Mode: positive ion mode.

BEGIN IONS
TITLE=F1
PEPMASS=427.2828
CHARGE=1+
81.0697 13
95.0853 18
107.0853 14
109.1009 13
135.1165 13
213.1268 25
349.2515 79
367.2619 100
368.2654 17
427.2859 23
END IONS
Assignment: The ion is C27H39O4+. Confidence 0.99. RT = 374 s.
Fragment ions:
  81.0697 C6H9+
  95.0853 C7H11+
  107.0853 C8H11+
  109.1009 C8H13+
  135.1165 C10H15+
  213.1268 C15H17O+
  349.2515 C25H33O+ (C2H6O3 lost)
  367.2619 C25H35O2+ (C2H4O2 lost)
  427.2859 C27H39O4+ (precursor)

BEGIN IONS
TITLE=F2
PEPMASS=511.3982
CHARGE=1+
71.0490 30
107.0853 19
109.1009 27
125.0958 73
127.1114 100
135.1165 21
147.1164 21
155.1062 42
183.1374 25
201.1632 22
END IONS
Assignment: Likely formula C30H54O6 ([M+H]+, ion C30H55O6+). Confidence 0.93. RT = 375 s.
Fragment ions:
  71.0490 C4H7O+
  107.0853 C8H11+
  109.1009 C8H13+
  125.0958 C8H13O+
  127.1114 C8H15O+
  135.1165 C10H15+
  147.1164 C11H15+
  155.1062 C9H15O2+
  183.1374 C11H19O2+
  201.1632 C15H21+

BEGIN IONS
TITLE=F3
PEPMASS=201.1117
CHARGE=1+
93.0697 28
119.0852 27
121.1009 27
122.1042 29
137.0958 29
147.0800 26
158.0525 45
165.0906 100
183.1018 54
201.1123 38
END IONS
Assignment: Likely formula C10H16O4 ([M+H]+, ion C10H17O4+). Confidence 0.94. RT = 375 s.
Fragment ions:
  93.0697 C7H9+ (C3H8O4 lost)
  119.0852 C9H11+ (CH6O4 lost)
  137.0958 C9H13O+ (CH2O2 + H2O lost)
  147.0800 C10H11O+ (3 H2O lost)
  165.0906 C10H13O2+ (2 H2O lost)
  183.1018 C10H15O3+ (H2O lost)
  201.1123 C10H17O4+ (precursor)

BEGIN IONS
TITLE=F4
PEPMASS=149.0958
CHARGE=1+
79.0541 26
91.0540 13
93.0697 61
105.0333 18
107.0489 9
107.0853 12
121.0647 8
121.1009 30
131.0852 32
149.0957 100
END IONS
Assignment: The ion is C10H13O+. Confidence 1.00. RT = 376 s.
Fragment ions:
  79.0541 C6H7+ (C4H6O lost)
  91.0540 C7H7+ (C3H6O lost)
  93.0697 C7H9+ (C3H4O lost)
  105.0333 C7H5O+ (C3H8 lost)
  107.0489 C7H7O+ (C3H6 lost)
  107.0853 C8H11+ (C2H2O lost)
  121.0647 C8H9O+ (C2H4 lost)
  131.0852 C10H11+ (H2O lost)
  149.0957 C10H13O+ (precursor)

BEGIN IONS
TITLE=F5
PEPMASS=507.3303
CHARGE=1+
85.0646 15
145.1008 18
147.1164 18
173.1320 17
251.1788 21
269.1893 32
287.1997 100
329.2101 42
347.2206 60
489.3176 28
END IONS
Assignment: The ion is C29H47O7+. Confidence 1.00. RT = 377 s.
Fragment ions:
  85.0646 C5H9O+
  145.1008 C11H13+
  147.1164 C11H15+
  173.1320 C13H17+
  251.1788 C19H23+
  269.1893 C19H25O+
  287.1997 C19H27O2+
  329.2101 C21H29O3+ (C8H18O4 lost)
  347.2206 C21H31O4+ (C8H16O3 lost)

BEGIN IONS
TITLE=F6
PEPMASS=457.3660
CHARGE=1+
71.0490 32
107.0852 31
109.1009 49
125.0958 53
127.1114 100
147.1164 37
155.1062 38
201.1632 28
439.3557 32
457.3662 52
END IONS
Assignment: The ion is C30H49O3+. Confidence 1.00. RT = 377 s.
Fragment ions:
  71.0490 C4H7O+
  107.0852 C8H11+
  109.1009 C8H13+
  125.0958 C8H13O+
  127.1114 C8H15O+
  147.1164 C11H15+
  155.1062 C9H15O2+
  201.1632 C15H21+
  439.3557 C30H47O2+ (H2O lost)
  457.3662 C30H49O3+ (precursor)

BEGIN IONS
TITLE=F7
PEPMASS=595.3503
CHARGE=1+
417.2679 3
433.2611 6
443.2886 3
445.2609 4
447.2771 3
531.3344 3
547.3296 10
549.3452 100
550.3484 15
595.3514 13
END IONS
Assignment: Not annotated. RT = 378 s

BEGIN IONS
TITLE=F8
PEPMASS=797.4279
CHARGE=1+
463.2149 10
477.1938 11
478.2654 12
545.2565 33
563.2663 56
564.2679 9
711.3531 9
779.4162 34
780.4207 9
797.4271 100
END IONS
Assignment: No confident match or formula. RT = 378 s

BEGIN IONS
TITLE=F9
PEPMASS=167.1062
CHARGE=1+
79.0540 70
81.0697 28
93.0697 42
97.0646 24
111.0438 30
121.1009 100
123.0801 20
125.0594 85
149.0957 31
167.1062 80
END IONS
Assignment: The ion is C10H15O2+. Confidence 1.00. RT = 378 s.
Fragment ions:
  79.0540 C6H7+ (C4H8O2 lost)
  81.0697 C6H9+ (C4H6O2 lost)
  93.0697 C7H9+ (C3H6O2 lost)
  97.0646 C6H9O+ (C4H6O lost)
  111.0438 C6H7O2+ (C4H8 lost)
  123.0801 C8H11O+ (C2H4O lost)
  125.0594 C7H9O2+ (C3H6 lost)
  149.0957 C10H13O+ (H2O lost)
  167.1062 C10H15O2+ (precursor)

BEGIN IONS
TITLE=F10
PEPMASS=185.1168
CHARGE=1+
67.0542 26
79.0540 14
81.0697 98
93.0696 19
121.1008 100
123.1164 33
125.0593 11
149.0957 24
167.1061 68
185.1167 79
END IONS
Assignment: The ion is C10H17O3+. Confidence 1.00. RT = 379 s.
Fragment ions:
  67.0542 C5H7+ (C5H10O3 lost)
  79.0540 C6H7+ (C4H10O3 lost)
  81.0697 C6H9+ (C4H8O3 lost)
  93.0696 C7H9+ (C3H8O3 lost)
  123.1164 C9H15+ (CH2O3 lost)
  125.0593 C7H9O2+ (C3H8O lost)
  149.0957 C10H13O+ (2 H2O lost)
  167.1061 C10H15O2+ (H2O lost)
  185.1167 C10H17O3+ (precursor)

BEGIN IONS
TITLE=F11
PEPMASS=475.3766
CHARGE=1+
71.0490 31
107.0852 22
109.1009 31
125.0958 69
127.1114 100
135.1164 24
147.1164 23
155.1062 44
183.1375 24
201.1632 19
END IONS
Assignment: The ion is C30H51O4+. Confidence 1.00. RT = 381 s.
Fragment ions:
  71.0490 C4H7O+
  107.0852 C8H11+
  109.1009 C8H13+
  125.0958 C8H13O+
  127.1114 C8H15O+
  135.1164 C10H15+
  147.1164 C11H15+
  155.1062 C9H15O2+
  183.1375 C11H19O2+
  201.1632 C15H21+

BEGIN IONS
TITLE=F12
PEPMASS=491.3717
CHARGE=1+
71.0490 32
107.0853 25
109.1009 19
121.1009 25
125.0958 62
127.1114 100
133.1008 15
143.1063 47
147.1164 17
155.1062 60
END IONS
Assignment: The ion is C30H51O5+. Confidence 1.00. RT = 381 s.
Fragment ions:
  71.0490 C4H7O+
  107.0853 C8H11+
  109.1009 C8H13+
  125.0958 C8H13O+
  127.1114 C8H15O+
  133.1008 C10H13+
  143.1063 C8H15O2+
  147.1164 C11H15+
  155.1062 C9H15O2+

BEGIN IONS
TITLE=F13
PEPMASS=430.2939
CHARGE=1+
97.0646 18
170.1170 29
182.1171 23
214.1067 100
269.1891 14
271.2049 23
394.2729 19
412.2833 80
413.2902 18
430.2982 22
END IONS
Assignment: Level 3: C26H39NO4 | [M+H]+ | CCC(C)c1c(O)c(C(=O)C2C3C(C)CC(C)CC3C=CC2C2(C)OC2C)c(O)n1C or isomer. RT = 382 s.
Fragment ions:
  97.0646 C6H9O+
  170.1170 C9H16NO2+
  182.1171 C10H16NO2+
  214.1067 C10H16NO4+
  394.2729 C26H36NO2+ (2 H2O lost)
  412.2833 C26H38NO3+ (H2O lost)
  430.2982 C26H40NO4+ (precursor)

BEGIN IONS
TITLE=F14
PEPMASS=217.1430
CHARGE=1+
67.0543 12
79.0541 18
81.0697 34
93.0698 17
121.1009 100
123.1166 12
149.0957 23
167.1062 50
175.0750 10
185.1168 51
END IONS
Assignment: Likely formula C11H20O4 ([M+H]+, ion C11H21O4+). Confidence 0.97. RT = 383 s.
Fragment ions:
  67.0543 C5H7+ (C6H14O4 lost)
  79.0541 C6H7+ (C5H14O4 lost)
  81.0697 C6H9+ (C5H12O4 lost)
  93.0698 C7H9+ (C4H12O4 lost)
  123.1166 C9H15+ (C2H6O4 lost)
  149.0957 C10H13O+ (CH8O3 lost)
  167.1062 C10H15O2+ (CH6O2 lost)
  185.1168 C10H17O3+ (CH4O lost)

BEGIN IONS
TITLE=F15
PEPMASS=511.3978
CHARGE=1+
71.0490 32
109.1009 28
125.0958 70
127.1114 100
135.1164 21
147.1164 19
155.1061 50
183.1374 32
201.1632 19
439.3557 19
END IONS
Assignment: Likely formula C30H54O6 ([M+H]+, ion C30H55O6+). Confidence 0.93. RT = 386 s.
Fragment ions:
  71.0490 C4H7O+
  109.1009 C8H13+
  125.0958 C8H13O+
  127.1114 C8H15O+
  135.1164 C10H15+
  147.1164 C11H15+
  155.1061 C9H15O2+
  183.1374 C11H19O2+
  201.1632 C15H21+
  439.3557 C30H47O2+ (H8O4 lost)

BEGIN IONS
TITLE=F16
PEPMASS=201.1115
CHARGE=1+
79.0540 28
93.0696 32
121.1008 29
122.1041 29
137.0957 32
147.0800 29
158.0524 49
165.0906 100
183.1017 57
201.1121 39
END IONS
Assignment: Likely formula C10H16O4 ([M+H]+, ion C10H17O4+). Confidence 0.94. RT = 386 s.
Fragment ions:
  79.0540 C6H7+ (C4H10O4 lost)
  93.0696 C7H9+ (C3H8O4 lost)
  137.0957 C9H13O+ (CH2O2 + H2O lost)
  147.0800 C10H11O+ (3 H2O lost)
  165.0906 C10H13O2+ (2 H2O lost)
  183.1017 C10H15O3+ (H2O lost)
  201.1121 C10H17O4+ (precursor)

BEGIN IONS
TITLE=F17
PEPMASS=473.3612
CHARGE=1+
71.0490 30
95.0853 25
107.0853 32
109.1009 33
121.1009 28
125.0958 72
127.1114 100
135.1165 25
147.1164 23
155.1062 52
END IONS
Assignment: The ion is C30H49O4+. Confidence 1.00. RT = 387 s.
Fragment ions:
  71.0490 C4H7O+
  95.0853 C7H11+
  107.0853 C8H11+
  109.1009 C8H13+
  125.0958 C8H13O+
  127.1114 C8H15O+
  135.1165 C10H15+
  147.1164 C11H15+
  155.1062 C9H15O2+

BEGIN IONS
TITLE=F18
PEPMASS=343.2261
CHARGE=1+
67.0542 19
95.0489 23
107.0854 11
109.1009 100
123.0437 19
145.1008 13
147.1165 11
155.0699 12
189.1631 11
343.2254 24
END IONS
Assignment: The ion is C22H31O3+. Likely class: Prenol lipids. Confidence 1.00. RT = 387 s.
Fragment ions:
  67.0542 C5H7+
  95.0489 C6H7O+
  107.0854 C8H11+
  109.1009 C8H13+
  123.0437 C7H7O2+
  145.1008 C11H13+ (C11H18O3 lost)
  147.1165 C11H15+ (C11H16O3 lost)
  155.0699 C8H11O3+ (C14H20 lost)
  189.1631 C14H21+ (C8H10O3 lost)
  343.2254 C22H31O3+ (precursor)

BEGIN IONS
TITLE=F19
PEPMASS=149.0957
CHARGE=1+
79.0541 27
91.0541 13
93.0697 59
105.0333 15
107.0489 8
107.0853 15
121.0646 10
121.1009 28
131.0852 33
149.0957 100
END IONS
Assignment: The ion is C10H13O+. Confidence 1.00. RT = 387 s.
Fragment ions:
  79.0541 C6H7+ (C4H6O lost)
  91.0541 C7H7+ (C3H6O lost)
  93.0697 C7H9+ (C3H4O lost)
  105.0333 C7H5O+ (C3H8 lost)
  107.0489 C7H7O+ (C3H6 lost)
  107.0853 C8H11+ (C2H2O lost)
  121.0646 C8H9O+ (C2H4 lost)
  131.0852 C10H11+ (H2O lost)
  149.0957 C10H13O+ (precursor)

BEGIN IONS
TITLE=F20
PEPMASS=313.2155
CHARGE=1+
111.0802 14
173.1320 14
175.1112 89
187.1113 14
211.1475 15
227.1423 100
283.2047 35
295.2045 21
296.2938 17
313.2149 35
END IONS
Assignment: The ion is C21H29O2+. Confidence 1.00. RT = 388 s.
Fragment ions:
  111.0802 C7H11O+
  173.1320 C13H17+ (C8H12O2 lost)
  175.1112 C12H15O+ (C9H14O lost)
  187.1113 C13H15O+ (C8H14O lost)
  211.1475 C16H19+ (C5H10O2 lost)
  227.1423 C16H19O+ (C5H10O lost)
  283.2047 C20H27O+ (CH2O lost)
  295.2045 C21H27O+ (H2O lost)
  313.2149 C21H29O2+ (precursor)

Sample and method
Organism or sample type: Alternaria
MS platform: Q Exactive
Method: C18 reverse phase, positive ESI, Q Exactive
Material: fungal culture extract
Time: 3 weeks
Extract: ethyl acetate
Dataset: Chemical and Genetic Fungal Diversity
